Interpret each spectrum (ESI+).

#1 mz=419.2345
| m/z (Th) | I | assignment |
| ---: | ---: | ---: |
| 307.109 | 999 | C16H20O4P+ (C8H16 lost) |
| 363.172 | 954 | C20H28O4P+ (C4H8 lost) |
| 123.080 | 328 | C8H11O+ |
| 419.230 | 305 | precursor |
| 251.047 | 303 | C12H12O4P+ (C12H24 lost) |
| 123.117 | 86 | C9H15+ |
| 109.101 | 82 | C8H13+ |
| 149.059 | 74 |  |
| 163.015 | 60 | C5H8O4P+ |
| 401.336 | 46 |  |
| 135.081 | 43 | C9H11O+ |
| 95.086 | 37 |  |
| 121.101 | 34 |  |
| 137.097 | 33 |  |
| 137.134 | 33 |  |
| 151.149 | 30 |  |
| 125.000 | 30 |  |
Best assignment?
Likely formula C24H35O4P ([M+H]+, ion C24H36O4P+). Likely class: Organic phosphoric acids and derivatives. (p = 0.93). Elutes at 20.6 min.

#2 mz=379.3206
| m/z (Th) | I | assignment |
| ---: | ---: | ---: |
| 109.101 | 999 | C8H13+ |
| 379.319 | 859 | precursor |
| 361.310 | 694 | C24H41O2+ (H2O lost) |
| 123.117 | 569 | C9H15+ |
| 151.148 | 423 | C11H19+ |
| 233.226 | 343 | C17H29+ (C7H14O3 lost) |
| 149.132 | 341 | C11H17+ |
| 95.086 | 335 | C7H11+ |
| 137.132 | 327 | C10H17+ |
| 135.117 | 300 | C10H15+ |
| 343.300 | 284 | C24H39O+ (2 H2O lost) |
| 111.044 | 268 | C6H7O2+ |
| 121.101 | 217 | C9H13+ |
| 111.117 | 213 | C8H15+ |
| 163.148 | 200 | C12H19+ |
| 137.096 | 186 | C9H13O+ |
| 191.179 | 181 | C14H23+ (C10H20O3 lost) |
| 97.101 | 169 | C7H13+ |
| 251.199 | 163 | C16H27O2+ (C8H16O lost) |
| 149.060 | 155 | C9H9O2+ |
| 177.164 | 154 | C13H21+ |
| 165.164 | 144 | C12H21+ |
Identity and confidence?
The ion is C24H43O3+. (p = 0.98). Elutes at 20.1 min.

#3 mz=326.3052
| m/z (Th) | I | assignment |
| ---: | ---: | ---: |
| 326.305 | 999 | precursor |
| 298.310 | 875 | C19H40NO+ (CO lost) |
| 284.295 | 181 | C18H38NO+ (C2H2O lost) |
Best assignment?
The ion is C20H40NO2+. (p = 1.00). Elutes at 19.1 min.

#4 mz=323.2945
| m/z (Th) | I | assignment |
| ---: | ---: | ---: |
| 123.117 | 999 | C9H15+ |
| 109.101 | 873 | C8H13+ |
| 323.293 | 762 | precursor |
| 95.085 | 412 | C7H11+ |
| 267.152 | 304 |  |
| 137.132 | 287 | C10H17+ (C11H22O2 lost) |
| 151.148 | 278 | C11H19+ (C10H20O2 lost) |
| 135.080 | 217 | C9H11O+ (C12H28O lost) |
| 149.132 | 217 | C11H17+ (C10H22O2 lost) |
| 121.101 | 215 | C9H13+ |
| 305.247 | 209 |  |
| 97.101 | 208 | C7H13+ |
| 163.148 | 206 | C12H19+ (C9H20O2 lost) |
| 135.116 | 189 | C10H15+ (C11H24O2 lost) |
| 165.163 | 180 | C12H21+ (C9H18O2 lost) |
| 305.284 | 172 | C21H37O+ (H2O lost) |
| 113.060 | 170 | C6H9O2+ |
| 201.127 | 163 |  |
| 123.080 | 162 | C8H11O+ |
| 111.117 | 156 | C8H15+ |
| 107.086 | 135 | C8H11+ |
| 191.179 | 130 | C14H23+ (C7H16O2 lost) |
Identity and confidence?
The ion is C21H39O2+. (p = 0.99). Elutes at 19.0 min.

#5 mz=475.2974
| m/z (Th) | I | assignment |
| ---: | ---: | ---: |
| 363.172 | 999 | C20H28O4P+ (C8H16 lost) |
| 307.109 | 409 | C16H20O4P+ (C12H24 lost) |
| 155.010 | 235 |  |
| 137.000 | 133 | C3H6O4P+ |
| 339.289 | 120 |  |
| 419.234 | 107 | C24H36O4P+ (C4H8 lost) |
| 211.036 | 61 |  |
| 193.026 | 59 |  |
| 251.046 | 53 | C12H12O4P+ |
| 134.982 | 40 |  |
| 401.187 | 35 |  |
| 135.080 | 31 |  |
Identity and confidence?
Likely formula C28H43O4P ([M+H]+, ion C28H44O4P+). Likely class: Organic phosphoric acids and derivatives. (p = 0.93). Elutes at 18.3 min.
Candidates for C28H43O4P [M+H]+, with the chance of each: bis(2,4-ditert-butylphenyl) hydrogen phosphate, CC(C)(C)c1ccc(OP(=O)(O)Oc2ccc(C(C)(C)C)cc2C(C)(C)C)c(C(C)(C)C)c1: 0.33; none of these: 0.67

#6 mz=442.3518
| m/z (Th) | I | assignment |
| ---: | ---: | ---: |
| 271.154 | 999 | C14H23O5+ (C11H25N lost) |
| 121.065 | 602 | C8H9O+ |
| 165.091 | 543 | C10H13O2+ |
| 133.086 | 375 |  |
| 209.117 | 182 | C12H17O3+ |
| 140.143 | 123 |  |
| 176.991 | 104 |  |
| 123.117 | 98 | C9H15+ |
| 291.231 | 96 |  |
| 109.101 | 95 | C8H13+ |
| 149.059 | 75 | C9H9O2+ |
| 357.146 | 65 |  |
| 247.205 | 60 |  |
| 248.208 | 58 |  |
| 177.109 | 57 |  |
| 183.102 | 56 | C10H15O3+ |
| 219.246 | 44 |  |
| 186.853 | 43 |  |
| 100.112 | 42 |  |
| 187.146 | 42 |  |
| 320.685 | 41 |  |
| 174.917 | 39 |  |
What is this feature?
Likely formula C25H44O5 ([M+NH4]+, ion C25H48NO5+). (p = 0.90). Elutes at 18.3 min.

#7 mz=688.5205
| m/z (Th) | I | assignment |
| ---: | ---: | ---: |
| 133.086 | 999 | C6H13O3+ |
| 177.112 | 274 | C8H17O4+ |
| 117.091 | 140 | C6H13O2+ |
| 97.101 | 52 | C7H13+ |
| 140.143 | 52 |  |
| 131.070 | 52 | C6H11O3+ |
| 111.117 | 49 | C8H15+ |
| 257.247 | 43 | C16H33O2+ |
| 113.132 | 31 |  |
Annotation?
The ion is C34H74NO12+. Likely class: Organooxygen compounds. (p = 0.99). Elutes at 18.2 min.

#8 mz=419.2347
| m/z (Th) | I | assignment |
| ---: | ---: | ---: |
| 307.109 | 999 | C16H20O4P+ (C8H16 lost) |
| 363.171 | 893 | C20H28O4P+ (C4H8 lost) |
| 251.046 | 342 | C12H12O4P+ (C12H24 lost) |
Identity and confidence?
Likely formula C24H35O4P ([M+H]+, ion C24H36O4P+). Likely class: Organic phosphoric acids and derivatives. (p = 0.96). Elutes at 19.5 min.

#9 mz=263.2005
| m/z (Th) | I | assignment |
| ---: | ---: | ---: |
| 263.200 | 999 | precursor |
| 175.112 | 393 | C12H15O+ (C5H12O lost) |
| 151.075 | 248 | C9H11O2+ (C8H16 lost) |
| 135.080 | 236 | C9H11O+ (C8H16O lost) |
| 179.106 | 224 | C11H15O2+ (C6H12 lost) |
| 149.096 | 213 | C10H13O+ (C7H14O lost) |
| 123.117 | 105 | C9H15+ (C8H12O2 lost) |
| 165.091 | 98 | C10H13O2+ (C7H14 lost) |
| 161.096 | 83 | C11H13O+ (C6H14O lost) |
| 189.127 | 79 | C13H17O+ (C4H10O lost) |
| 245.190 | 52 | C17H25O+ (H2O lost) |
| 147.080 | 46 | C10H11O+ (C7H16O lost) |
| 177.127 | 35 | C12H17O+ (C5H10O lost) |
| 163.112 | 31 | C11H15O+ (C6H12O lost) |
| 193.122 | 27 | C12H17O2+ (C5H10 lost) |
| 97.101 | 27 | C7H13+ (C10H14O2 lost) |
| 207.138 | 23 | C13H19O2+ (C4H8 lost) |
| 133.065 | 21 | C9H9O+ (C8H18O lost) |
| 107.049 | 18 | C7H7O+ (C10H20O lost) |
| 132.138 | 16 |  |
| 203.143 | 15 |  |
Identity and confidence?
The ion is C17H27O2+. (p = 0.99). Elutes at 19.9 min.

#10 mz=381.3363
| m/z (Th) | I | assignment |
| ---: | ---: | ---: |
| 363.326 | 999 | C24H43O2+ (H2O lost) |
| 109.101 | 592 | C8H13+ |
| 123.117 | 360 | C9H15+ |
| 151.148 | 314 | C11H19+ |
| 95.086 | 249 | C7H11+ |
| 345.315 | 232 | C24H41O+ (2 H2O lost) |
| 137.132 | 185 | C10H17+ |
| 191.179 | 184 | C14H23+ (C10H22O3 lost) |
| 163.148 | 152 | C12H19+ |
| 97.101 | 131 | C7H13+ |
| 111.117 | 130 | C8H15+ |
| 149.132 | 128 | C11H17+ |
| 111.081 | 115 | C7H11O+ |
| 121.101 | 107 | C9H13+ |
| 139.112 | 89 | C9H15O+ |
| 138.128 | 83 |  |
| 177.164 | 82 | C13H21+ |
| 165.164 | 78 | C12H21+ |
| 137.096 | 76 | C9H13O+ |
| 221.190 | 75 | C15H25O+ (C9H20O2 lost) |
| 205.195 | 72 | C15H25+ (C9H20O3 lost) |
| 135.117 | 70 | C10H15+ |
Annotation?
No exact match. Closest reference: FA 22:1 ([M+H]+ 339.3258), shifted by +42.0106 (+C2H2O). 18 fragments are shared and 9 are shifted. Formula C24H44O3, [M+H]+. The link is tentative. Elutes at 21.2 min.

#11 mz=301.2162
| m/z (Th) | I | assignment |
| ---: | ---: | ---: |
| 217.122 | 999 | C14H17O2+ (C6H12 lost) |
| 301.216 | 742 | precursor |
| 189.091 | 260 | C12H13O2+ (C8H16 lost) |
| 188.083 | 80 |  |
| 216.114 | 36 |  |
| 149.060 | 33 |  |
Annotation?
The ion is C20H29O2+. (p = 1.00). Elutes at 19.7 min.

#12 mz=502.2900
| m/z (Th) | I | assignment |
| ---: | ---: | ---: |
| 459.248 | 999 | C21H41NaO7P+ (C2H5N lost) |
| 339.290 | 633 | C21H39O3+ (C2H7NNaO4P lost) |
| 164.008 | 628 | C2H8NNaO4P+ |
| 120.966 | 348 |  |
| 140.143 | 294 |  |
| 502.287 | 182 | precursor |
| 389.290 | 127 |  |
| 361.272 | 93 | C21H38NaO3+ (C2H8NO4P lost) |
| 348.288 | 59 |  |
| 145.998 | 50 | C2H6NNaO3P+ |
| 363.274 | 49 |  |
| 347.292 | 41 |  |
| 458.398 | 35 |  |
What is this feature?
C23H46NO7P, [M+Na]+: LPE 18:1 or an isomer (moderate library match). (lysophosphatidylethanolamine). Elutes at 20.6 min.

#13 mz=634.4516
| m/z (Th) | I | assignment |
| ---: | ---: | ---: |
| 133.086 | 999 | C6H13O3+ |
| 291.232 | 706 | C19H31O2+ |
| 522.403 | 499 | C27H56NO8+ (C6H8O2 lost) |
| 247.205 | 432 | C17H27O+ |
| 165.091 | 267 | C10H13O2+ |
| 177.112 | 235 | C8H17O4+ |
| 121.065 | 234 | C8H9O+ |
| 103.039 | 146 | C4H7O3+ |
| 147.080 | 139 | C10H11O+ |
| 209.117 | 109 | C12H17O3+ |
| 149.096 | 86 | C10H13O+ |
| 521.369 | 85 | C27H53O9+ (C6H11NO lost) |
| 273.221 | 66 | C19H29O+ |
| 191.106 | 59 | C12H15O2+ |
| 131.070 | 56 | C6H11O3+ |
| 163.112 | 56 | C11H15O+ |
| 367.271 | 45 | C18H39O7+ |
| 480.404 | 44 | C29H54NO4+ (C4H10O6 lost) |
| 135.080 | 43 | C9H11O+ |
| 335.257 | 39 |  |
| 211.132 | 38 |  |
| 410.247 | 37 |  |
Which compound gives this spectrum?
The ion is C33H64NO10+. Likely class: Phenol ethers. (p = 1.00). Elutes at 17.1 min.

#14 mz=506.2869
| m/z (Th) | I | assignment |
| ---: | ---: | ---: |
| 365.268 | 999 | C22H37O4+ (C2H8NO4P lost) |
| 394.328 | 313 |  |
| 95.086 | 207 | C7H11+ |
| 255.192 | 157 |  |
| 255.231 | 125 | C16H31O2+ |
| 109.101 | 112 | C8H13+ |
| 135.080 | 101 | C9H11O+ |
| 265.179 | 68 | C16H25O3+ |
| 306.279 | 64 | C20H36NO+ |
| 103.039 | 57 | C4H7O3+ |
| 93.070 | 54 | C7H9+ |
| 123.117 | 52 | C9H15+ |
| 97.101 | 42 | C7H13+ |
| 121.101 | 42 | C9H13+ |
| 147.117 | 41 | C11H15+ |
| 137.132 | 39 |  |
| 133.101 | 37 |  |
| 263.236 | 37 |  |
| 161.132 | 36 |  |
| 245.226 | 34 |  |
| 140.143 | 31 |  |
Best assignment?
The ion is C24H45NO8P+. Likely class: Glycerophospholipids. (p = 0.98). Elutes at 18.7 min.

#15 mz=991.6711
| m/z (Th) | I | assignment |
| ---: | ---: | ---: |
| 496.340 | 999 |  |
| 184.073 | 761 | C5H15NO4P+ |
| 104.107 | 585 | C5H14NO+ |
| 478.329 | 171 |  |
What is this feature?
The ion is C48H101N2O14P2+. Likely class: Glycerophospholipids. (p = 0.99). Elutes at 19.8 min.

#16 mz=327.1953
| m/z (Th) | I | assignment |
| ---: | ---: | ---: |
| 205.122 | 999 | C13H17O2+ (C8H10O lost) |
| 135.080 | 538 | C9H11O+ (C12H16O2 lost) |
| 161.096 | 338 | C11H13O+ (C10H14O2 lost) |
| 163.112 | 221 | C11H15O+ (C10H12O2 lost) |
| 149.060 | 213 | C9H9O2+ (C12H18O lost) |
| 107.049 | 111 | C7H7O+ |
| 133.065 | 101 | C9H9O+ (C12H18O2 lost) |
| 177.091 | 99 | C11H13O2+ (C10H14O lost) |
| 177.127 | 89 | C12H17O+ (C9H10O2 lost) |
| 151.075 | 84 | C9H11O2+ (C12H16O lost) |
| 187.111 | 79 | C13H15O+ (C8H12O2 lost) |
| 159.080 | 72 | C11H11O+ (C10H16O2 lost) |
| 140.143 | 65 |  |
| 327.193 | 61 | precursor |
| 309.184 | 44 | C21H25O2+ (H2O lost) |
| 149.096 | 34 |  |
Annotation?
The ion is C21H27O3+. (p = 0.99). Elutes at 17.0 min.

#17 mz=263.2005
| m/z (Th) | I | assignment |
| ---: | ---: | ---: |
| 263.200 | 999 | precursor |
| 135.080 | 130 | C9H11O+ (C8H16O lost) |
| 165.091 | 120 | C10H13O2+ (C7H14 lost) |
| 151.075 | 119 | C9H11O2+ (C8H16 lost) |
| 175.112 | 113 | C12H15O+ (C5H12O lost) |
| 149.096 | 92 | C10H13O+ (C7H14O lost) |
| 123.117 | 52 | C9H15+ (C8H12O2 lost) |
| 97.101 | 48 | C7H13+ (C10H14O2 lost) |
| 189.127 | 46 | C13H17O+ (C4H10O lost) |
| 161.096 | 41 | C11H13O+ (C6H14O lost) |
| 163.112 | 37 | C11H15O+ (C6H12O lost) |
| 147.080 | 35 | C10H11O+ (C7H16O lost) |
| 179.106 | 28 | C11H15O2+ (C6H12 lost) |
| 245.190 | 26 | C17H25O+ (H2O lost) |
| 193.122 | 16 | C12H17O2+ (C5H10 lost) |
| 132.138 | 14 |  |
| 107.049 | 13 | C7H7O+ (C10H20O lost) |
| 137.060 | 12 | C8H9O2+ (C9H18 lost) |
| 95.086 | 10 | C7H11+ (C10H16O2 lost) |
| 133.065 | 9 | C9H9O+ (C8H18O lost) |
| 119.049 | 8 | C8H7O+ (C9H20O lost) |
| 149.059 | 7 | C9H9O2+ (C8H18 lost) |
Identity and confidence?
The ion is C17H27O2+. (p = 0.99). Elutes at 20.9 min.

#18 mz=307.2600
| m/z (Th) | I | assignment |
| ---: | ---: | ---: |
| 307.261 | 999 | precursor |
| 109.101 | 500 | C8H13+ (C12H22O2 lost) |
| 123.117 | 394 | C9H15+ (C11H20O2 lost) |
| 95.086 | 356 | C7H11+ |
| 249.221 | 245 | C17H29O+ (C3H6O lost) |
| 121.101 | 238 | C9H13+ (C11H22O2 lost) |
| 138.128 | 191 |  |
| 289.252 | 178 | C20H33O+ (H2O lost) |
| 135.117 | 171 | C10H15+ (C10H20O2 lost) |
| 137.132 | 165 | C10H17+ (C10H18O2 lost) |
| 107.086 | 155 | C8H11+ |
| 178.159 | 155 |  |
| 137.096 | 155 | C9H13O+ (C11H22O lost) |
| 149.132 | 153 | C11H17+ (C9H18O2 lost) |
| 123.081 | 151 | C8H11O+ (C12H24O lost) |
| 149.060 | 149 |  |
| 97.101 | 140 | C7H13+ |
| 98.096 | 137 |  |
| 163.148 | 131 | C12H19+ (C8H16O2 lost) |
| 153.138 | 110 |  |
| 125.096 | 106 | C8H13O+ (C12H22O lost) |
| 139.112 | 97 | C9H15O+ (C11H20O lost) |
Identity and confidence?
The ion is C20H35O2+. (p = 1.00). Elutes at 17.9 min.

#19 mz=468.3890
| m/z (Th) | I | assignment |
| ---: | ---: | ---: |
| 133.086 | 999 |  |
| 177.112 | 267 |  |
| 104.107 | 169 |  |
| 283.175 | 163 | C12H27O7+ (C12H27N lost) |
| 195.122 | 64 | C8H19O5+ |
| 451.362 | 60 | C24H51O7+ (NH3 lost) |
| 257.247 | 56 | C16H33O2+ |
| 117.091 | 52 | C6H13O2+ |
| 97.101 | 48 | C7H13+ |
| 239.148 | 44 | C10H23O6+ |
| 111.117 | 41 | C8H15+ |
| 184.073 | 39 |  |
| 169.195 | 36 |  |
What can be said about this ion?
Likely formula C24H50O7 ([M+NH4]+, ion C24H54NO7+). Likely class: Organooxygen compounds. (p = 1.00). Elutes at 19.7 min.
Candidates for C24H50O7 [M+NH4]+, with the chance of each: Hexaethylene glycol monododecyl ether, CCCCCCCCCCCCOCCOCCOCCOCCOCCOCCO: 0.55; none of these: 0.45

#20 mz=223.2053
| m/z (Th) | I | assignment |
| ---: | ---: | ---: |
| 223.205 | 999 | precursor |
| 205.195 | 201 | C15H25+ (H2O lost) |
| 123.117 | 70 | C9H15+ (C6H12O lost) |
| 109.101 | 70 | C8H13+ (C7H14O lost) |
| 149.132 | 65 | C11H17+ (C4H10O lost) |
| 97.101 | 63 | C7H13+ (C8H14O lost) |
| 121.101 | 57 | C9H13+ (C6H14O lost) |
| 135.117 | 52 | C10H15+ (C5H12O lost) |
| 153.127 | 51 | C10H17O+ (C5H10 lost) |
| 139.112 | 51 | C9H15O+ (C6H12 lost) |
| 95.086 | 48 | C7H11+ (C8H16O lost) |
| 111.117 | 44 | C8H15+ (C7H12O lost) |
| 137.132 | 39 | C10H17+ (C5H10O lost) |
| 125.096 | 39 | C8H13O+ (C7H14 lost) |
| 111.081 | 33 | C7H11O+ (C8H16 lost) |
| 167.143 | 30 | C11H19O+ (C4H8 lost) |
| 107.086 | 29 | C8H11+ (C7H16O lost) |
| 163.148 | 28 | C12H19+ (C3H8O lost) |
| 151.148 | 23 | C11H19+ (C4H8O lost) |
| 165.164 | 22 | C12H21+ (C3H6O lost) |
| 97.065 | 19 | C6H9O+ (C9H18 lost) |
| 165.127 | 17 |  |
Annotation?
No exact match. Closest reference: FA 14:1 ([M+H-H2O]+ 209.1900), shifted by +14.0157 (+CH2). (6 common, 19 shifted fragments) That gives C15H27O+. Reads as one more CH2 (methylated form or homolog). The formula is firmer than the structure. Elutes at 18.1 min.

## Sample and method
Species: Homo sapiens
Mass spectrometer: LTQ Orbitrap Velos
Study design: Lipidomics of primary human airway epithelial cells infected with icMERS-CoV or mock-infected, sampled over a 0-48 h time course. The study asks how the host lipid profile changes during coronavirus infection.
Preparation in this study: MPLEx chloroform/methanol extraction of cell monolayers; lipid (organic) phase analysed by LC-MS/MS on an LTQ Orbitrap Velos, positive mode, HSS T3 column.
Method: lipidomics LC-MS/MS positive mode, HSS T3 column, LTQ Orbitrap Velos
Treatment: mock infection
Material: primary human airway epithelial cells
Time: 24 h
Project: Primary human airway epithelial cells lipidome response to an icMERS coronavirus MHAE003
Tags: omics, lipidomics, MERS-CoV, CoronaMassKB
